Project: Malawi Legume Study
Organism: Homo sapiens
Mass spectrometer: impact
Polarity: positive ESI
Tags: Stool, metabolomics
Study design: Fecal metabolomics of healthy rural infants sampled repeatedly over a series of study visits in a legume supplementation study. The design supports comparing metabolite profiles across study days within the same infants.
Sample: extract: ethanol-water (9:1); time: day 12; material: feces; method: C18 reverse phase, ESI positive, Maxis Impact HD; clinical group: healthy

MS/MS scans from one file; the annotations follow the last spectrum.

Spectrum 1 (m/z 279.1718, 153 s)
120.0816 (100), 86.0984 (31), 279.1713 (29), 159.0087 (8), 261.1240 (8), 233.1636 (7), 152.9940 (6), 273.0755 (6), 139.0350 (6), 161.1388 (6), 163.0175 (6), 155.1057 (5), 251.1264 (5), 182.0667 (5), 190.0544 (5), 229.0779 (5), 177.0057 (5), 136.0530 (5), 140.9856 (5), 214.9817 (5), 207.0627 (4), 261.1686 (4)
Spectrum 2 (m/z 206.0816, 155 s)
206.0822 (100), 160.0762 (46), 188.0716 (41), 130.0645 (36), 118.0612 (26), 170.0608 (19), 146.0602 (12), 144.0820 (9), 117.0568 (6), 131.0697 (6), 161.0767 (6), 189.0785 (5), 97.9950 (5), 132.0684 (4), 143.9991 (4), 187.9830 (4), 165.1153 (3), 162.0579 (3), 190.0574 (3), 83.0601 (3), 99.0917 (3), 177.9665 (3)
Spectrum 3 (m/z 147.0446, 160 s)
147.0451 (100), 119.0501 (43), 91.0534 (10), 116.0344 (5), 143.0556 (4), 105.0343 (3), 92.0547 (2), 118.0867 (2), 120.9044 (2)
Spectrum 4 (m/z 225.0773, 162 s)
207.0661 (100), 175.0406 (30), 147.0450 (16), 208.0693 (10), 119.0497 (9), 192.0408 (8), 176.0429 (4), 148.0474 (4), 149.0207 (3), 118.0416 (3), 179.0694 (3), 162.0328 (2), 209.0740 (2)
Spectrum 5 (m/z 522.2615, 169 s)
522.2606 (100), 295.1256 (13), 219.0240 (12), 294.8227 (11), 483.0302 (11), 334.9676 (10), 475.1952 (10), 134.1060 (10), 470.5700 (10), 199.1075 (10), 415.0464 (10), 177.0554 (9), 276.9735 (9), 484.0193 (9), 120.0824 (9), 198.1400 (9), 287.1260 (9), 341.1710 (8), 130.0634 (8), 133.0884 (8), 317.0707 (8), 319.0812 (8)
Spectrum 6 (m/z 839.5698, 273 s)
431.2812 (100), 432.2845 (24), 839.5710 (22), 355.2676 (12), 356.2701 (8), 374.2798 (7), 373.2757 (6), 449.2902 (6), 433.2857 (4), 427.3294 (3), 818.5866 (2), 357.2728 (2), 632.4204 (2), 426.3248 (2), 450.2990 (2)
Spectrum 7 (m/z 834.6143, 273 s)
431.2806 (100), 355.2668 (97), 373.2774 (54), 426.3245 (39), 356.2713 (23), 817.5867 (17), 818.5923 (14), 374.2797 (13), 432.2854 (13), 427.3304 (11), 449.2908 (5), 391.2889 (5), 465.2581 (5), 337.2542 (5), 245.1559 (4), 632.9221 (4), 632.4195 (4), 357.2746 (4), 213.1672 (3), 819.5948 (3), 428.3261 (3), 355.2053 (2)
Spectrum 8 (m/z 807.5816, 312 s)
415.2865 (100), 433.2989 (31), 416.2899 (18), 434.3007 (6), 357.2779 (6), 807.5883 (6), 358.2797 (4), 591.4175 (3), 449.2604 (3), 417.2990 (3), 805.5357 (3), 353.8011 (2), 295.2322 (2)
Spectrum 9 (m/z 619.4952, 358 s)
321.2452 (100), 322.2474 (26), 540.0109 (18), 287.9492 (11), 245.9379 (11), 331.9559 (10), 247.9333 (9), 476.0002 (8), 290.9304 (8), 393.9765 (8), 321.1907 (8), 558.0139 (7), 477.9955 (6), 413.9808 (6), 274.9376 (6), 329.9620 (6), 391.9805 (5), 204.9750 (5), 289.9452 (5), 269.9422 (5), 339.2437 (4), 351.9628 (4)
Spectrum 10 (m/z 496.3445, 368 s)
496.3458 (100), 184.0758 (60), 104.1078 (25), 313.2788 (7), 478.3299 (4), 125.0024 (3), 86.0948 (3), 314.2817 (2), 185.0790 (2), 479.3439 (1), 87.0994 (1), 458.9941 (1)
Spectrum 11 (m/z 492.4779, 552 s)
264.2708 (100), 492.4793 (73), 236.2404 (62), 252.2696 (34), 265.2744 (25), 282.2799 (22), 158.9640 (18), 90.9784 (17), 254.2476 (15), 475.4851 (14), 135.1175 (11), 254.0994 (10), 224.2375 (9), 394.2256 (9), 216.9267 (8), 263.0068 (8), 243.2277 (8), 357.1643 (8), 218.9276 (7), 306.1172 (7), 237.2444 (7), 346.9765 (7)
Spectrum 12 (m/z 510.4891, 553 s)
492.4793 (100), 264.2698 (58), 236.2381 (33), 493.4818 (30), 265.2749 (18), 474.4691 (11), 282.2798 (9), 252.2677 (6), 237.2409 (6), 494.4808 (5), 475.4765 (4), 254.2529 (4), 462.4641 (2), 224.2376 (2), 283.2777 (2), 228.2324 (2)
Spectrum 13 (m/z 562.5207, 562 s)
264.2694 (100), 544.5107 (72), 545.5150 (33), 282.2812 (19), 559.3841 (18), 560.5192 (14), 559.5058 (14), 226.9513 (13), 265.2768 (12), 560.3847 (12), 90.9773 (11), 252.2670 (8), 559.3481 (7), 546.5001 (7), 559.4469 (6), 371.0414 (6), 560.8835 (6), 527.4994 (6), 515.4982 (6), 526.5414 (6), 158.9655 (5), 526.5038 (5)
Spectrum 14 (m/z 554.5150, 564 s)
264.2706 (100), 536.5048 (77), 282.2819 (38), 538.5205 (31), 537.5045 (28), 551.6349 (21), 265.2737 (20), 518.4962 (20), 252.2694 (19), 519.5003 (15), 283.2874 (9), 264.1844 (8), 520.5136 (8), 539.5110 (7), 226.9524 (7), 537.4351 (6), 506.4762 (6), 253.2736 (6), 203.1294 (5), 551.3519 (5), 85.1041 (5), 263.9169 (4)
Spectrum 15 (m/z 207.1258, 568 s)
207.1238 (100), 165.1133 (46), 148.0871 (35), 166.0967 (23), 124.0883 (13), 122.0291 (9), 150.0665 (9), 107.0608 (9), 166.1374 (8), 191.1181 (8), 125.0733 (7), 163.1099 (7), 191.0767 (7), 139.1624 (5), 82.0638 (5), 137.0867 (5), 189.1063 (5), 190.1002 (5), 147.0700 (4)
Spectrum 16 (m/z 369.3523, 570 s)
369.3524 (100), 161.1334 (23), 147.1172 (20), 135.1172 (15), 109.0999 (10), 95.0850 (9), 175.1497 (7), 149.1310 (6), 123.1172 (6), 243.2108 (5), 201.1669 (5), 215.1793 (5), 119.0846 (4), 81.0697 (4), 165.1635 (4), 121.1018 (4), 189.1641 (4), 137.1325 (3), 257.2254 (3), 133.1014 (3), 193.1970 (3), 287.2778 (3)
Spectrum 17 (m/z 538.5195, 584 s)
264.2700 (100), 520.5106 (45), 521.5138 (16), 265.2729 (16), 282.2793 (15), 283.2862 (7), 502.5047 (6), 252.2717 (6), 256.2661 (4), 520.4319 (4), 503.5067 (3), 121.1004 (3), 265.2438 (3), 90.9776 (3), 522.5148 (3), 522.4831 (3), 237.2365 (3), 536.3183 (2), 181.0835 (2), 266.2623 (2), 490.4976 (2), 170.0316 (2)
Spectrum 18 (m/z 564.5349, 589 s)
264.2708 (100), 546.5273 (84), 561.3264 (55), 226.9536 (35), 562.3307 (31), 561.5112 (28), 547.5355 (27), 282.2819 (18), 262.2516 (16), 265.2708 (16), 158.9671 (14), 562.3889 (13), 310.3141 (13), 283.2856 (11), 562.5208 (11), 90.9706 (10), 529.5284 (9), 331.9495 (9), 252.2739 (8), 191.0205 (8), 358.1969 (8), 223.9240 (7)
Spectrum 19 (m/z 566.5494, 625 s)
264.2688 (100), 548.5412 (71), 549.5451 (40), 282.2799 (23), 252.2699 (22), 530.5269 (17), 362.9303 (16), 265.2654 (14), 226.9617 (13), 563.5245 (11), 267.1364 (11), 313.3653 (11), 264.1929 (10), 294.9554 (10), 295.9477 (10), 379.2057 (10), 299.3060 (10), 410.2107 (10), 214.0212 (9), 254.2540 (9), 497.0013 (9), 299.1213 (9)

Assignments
1 (279.1718): Likely formula C15H22N2O3 ([M+H]+, ion C15H23N2O3+). Class: Carboxylic acids and derivatives.
Assigned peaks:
- 279.1713 C15H23N2O3+ (precursor)
- 233.1636 C14H21N2O+ (loss of CH2O2)
- 155.1057 C9H15O2+
- 120.0816 C8H10N+
2 (206.0816): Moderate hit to Indolelactic acid, O=C(O)C(O)Cc1c[nH]c2ccccc12; C11H11NO3 as [M+H]+. The formula is firmer than the structure. Compound class: Organoheterocyclic compounds / Indoles and derivatives.
Assigned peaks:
- 206.0822 C11H12NO3+ (precursor)
- 188.0716 C11H10NO2+ (loss of H2O)
- 170.0608 C11H8NO+ (loss of 2 H2O)
- 160.0762 C10H10NO+ (loss of CH2O2)
- 146.0602 C9H8NO+ (loss of C2H4O2)
- 144.0820 C10H10N+ (loss of CH2O3)
- 130.0645 C9H8N+ (loss of C2H4O3)
3 (147.0446): Composition C9H7O2+; not identified further. Possibly formed in the source.
Assigned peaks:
- 147.0451 C9H7O2+ (precursor)
- 119.0501 C8H7O+ (loss of CO)
- 105.0343 C7H5O+ (loss of C2H2O)
- 91.0534 C7H7+ (loss of C2O2)
4 (225.0773): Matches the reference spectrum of Sinapic acid. Formula C11H12O5, ion [M+H]+, structure COc1cc(C=CC(=O)O)cc(OC)c1O. Compound class: Cinnamic acids and derivatives.
Assigned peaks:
- 207.0661 C11H11O4+ (loss of H2O)
- 179.0694 C10H11O3+ (loss of CH2O2)
- 147.0450 C9H7O2+ coumaroyl acylium
- 119.0497 C8H7O+
5 (522.2615): Likely formula C27H37N3O6 ([M+Na]+, ion C27H37N3NaO6+). Another ion of the same compound would help confirm this.
Assigned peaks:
- 522.2606 C27H37N3NaO6+ (precursor)
- 295.1256 C12H20N2NaO5+
- 199.1075 C9H15N2O3+
- 177.0554 C10H9O3+
- 130.0634 C7H9NNa+
6 (839.5698): Composition C48H80NaO10+; not identified further.
Assigned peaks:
- 839.5710 C48H80NaO10+ (precursor)
- 431.2812 C26H39O5+
- 373.2757 C24H37O3+
7 (834.6143): Composition C48H84NO10+; not identified further.
Assigned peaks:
- 817.5867 C48H81O10+ (loss of NH3)
- 449.2908 C26H41O6+
- 431.2806 C26H39O5+
- 426.3245 C24H44NO5+
- 337.2542 C24H33O+
8 (807.5816): Composition C48H80NaO8+; not identified further. Class: Steroids and steroid derivatives.
Assigned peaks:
- 415.2865 C26H39O4+
9 (619.4952): Composition C36H68NaO6+; not identified further.
Assigned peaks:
- 321.2452 C20H33O3+
10 (496.3445): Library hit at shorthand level: LPC 16:0 | C24H51NO7P | [M]+. The spectrum gives chain length, not branching or attachment site.
Assigned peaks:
- 496.3458 C24H51NO7P+ (precursor)
- 478.3299 C24H49NO6P+ (loss of H2O)
- 184.0758 C12H10NO+
- 104.1078 C5H14NO+
11 (492.4779): Composition C32H62NO2+; not identified further. Class: Sphingolipids.
Assigned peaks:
- 492.4793 C32H62NO2+ (precursor)
- 282.2799 C18H36NO+
- 264.2708 C18H34N+
- 254.2476 C16H32NO+
- 252.2696 C17H34N+
- 224.2375 C15H30N+
- 135.1175 C10H15+
12 (510.4891): Fragments are those of a ceramide. Mass fits Cer 32:1;O2, C32H63NO3, as [M+H]+.
Assigned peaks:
- 492.4793 C32H62NO2+ (loss of H2O)
- 474.4691 C32H60NO+ (loss of 2 H2O)
- 282.2798 C18H36NO+
- 264.2698 C18H34N+
- 252.2677 C17H34N+
- 236.2381 C16H30N+
13 (562.5207): Lipid: Cer 18:1;O2/18:2 (C36H67NO3, [M+H]+).
Assigned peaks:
- 544.5107 C36H66NO2+ (loss of H2O)
- 282.2812 C18H36NO+
- 264.2694 C18H34N+
- 252.2670 C17H34N+
14 (554.5150): Likely formula C34H67NO4 ([M+H]+, ion C34H68NO4+). Class: Organooxygen compounds.
Assigned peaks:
- 536.5048 C34H66NO3+ (loss of H2O)
- 518.4962 C34H64NO2+ (loss of 2 H2O)
- 264.2706 C18H34N+
- 252.2694 C17H34N+
- 203.1294 C10H19O4+
15 (207.1258): Composition C10H15N4O+; not identified further.
Assigned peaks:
- 207.1238 C10H15N4O+ (precursor)
- 166.0967 C8H12N3O+ (loss of C2H3N)
- 165.1133 C8H13N4+ (loss of C2H2O)
- 150.0665 C7H8N3O+ (loss of C3H7N)
- 148.0871 C8H10N3+ (loss of C2H5NO)
- 107.0608 C6H7N2+
16 (369.3523): Composition C27H45+; not identified further.
Assigned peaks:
- 369.3524 C27H45+ (precursor)
- 257.2254 C19H29+
- 243.2108 C18H27+
- 215.1793 C16H23+
- 189.1641 C14H21+
- 165.1635 C12H21+
- 161.1334 C12H17+
- 147.1172 C11H15+
- 137.1325 C10H17+
- 135.1172 C10H15+
- 133.1014 C10H13+
- 123.1172 C9H15+
- 121.1018 C9H13+
- 119.0846 C9H11+
- 95.0850 C7H11+
- 81.0697 C6H9+
17 (538.5195): Lipid: Cer 18:1;O2/16:0 (C34H67NO3, [M+H]+). Double-bond positions are not determined.
Assigned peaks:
- 520.5106 C34H66NO2+ (loss of H2O)
- 282.2793 C18H36NO+
- 264.2700 C18H34N+
18 (564.5349): ceramide; Cer 18:1;O2/18:1; C36H69NO3; [M+H]+.
Assigned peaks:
- 546.5273 C36H68NO2+ (loss of H2O)
- 264.2708 C18H34N+
- 262.2516 C18H32N+
19 (566.5494): [M+H]+ of Cer 18:1;O2/18:0, C36H71NO3 (rule-based lipid annotation).
Assigned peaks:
- 548.5412 C36H70NO2+ (loss of H2O)
- 530.5269 C36H68NO+ (loss of 2 H2O)
- 282.2799 C18H36NO+
- 264.2688 C18H34N+
- 252.2699 C17H34N+
